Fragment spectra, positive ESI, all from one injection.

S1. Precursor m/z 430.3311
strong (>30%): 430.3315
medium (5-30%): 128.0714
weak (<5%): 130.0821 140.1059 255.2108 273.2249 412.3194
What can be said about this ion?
The ion is C27H44NO3+. This ion alone may not settle the call. tR 254 s.
Peak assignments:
  128.0714 = C6H10NO2+
  140.1059 = C8H14NO+
  255.2108 = C19H27+ (C8H17NO3 lost)
  412.3194 = C27H42NO2+ (H2O lost)
  430.3315 = precursor

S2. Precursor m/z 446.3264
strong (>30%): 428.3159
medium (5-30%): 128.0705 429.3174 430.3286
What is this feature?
The ion is C27H44NO4+. Class: Steroids and steroid derivatives. tR 257 s.
Peak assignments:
  128.0705 = C6H10NO2+
  428.3159 = C27H42NO3+ (H2O lost)

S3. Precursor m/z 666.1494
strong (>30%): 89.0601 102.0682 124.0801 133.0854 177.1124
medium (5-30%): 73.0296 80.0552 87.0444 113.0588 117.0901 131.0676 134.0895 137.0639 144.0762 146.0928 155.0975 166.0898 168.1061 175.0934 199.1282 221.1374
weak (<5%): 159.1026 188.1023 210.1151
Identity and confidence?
C25H23F3N9O10+ fits the precursor and fragments; [M+H]+ of C25H22F3N9O10. Structure not assigned. tR 278 s.
Peak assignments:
  87.0444 = C4H7O2+
  89.0601 = C4H9O2+
  113.0588 = C6H9O2+
  117.0901 = C6H13O2+
  146.0928 = C5H12N3O2+
  188.1023 = C7H14N3O3+
  199.1282 = C12H17F2+

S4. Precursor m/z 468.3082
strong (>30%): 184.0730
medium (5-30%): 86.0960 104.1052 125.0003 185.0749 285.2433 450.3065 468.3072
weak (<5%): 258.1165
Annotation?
The ion is C22H47NO7P+. Class: Glycerophospholipids. tR 342 s.
Peak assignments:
  86.0960 = C5H12N+
  125.0003 = C2H6O4P+
  184.0730 = C5H15NO4P+
  285.2433 = C17H33O3+ (C5H14NO4P lost)
  468.3072 = precursor

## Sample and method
Source: Homo sapiens
Mass spectrometer: impact
Clinical group: inflammatory bowel disease
Material: intestinal biopsy
Tags: IBD, Biopsy, GNPS, metabolomics
Accession: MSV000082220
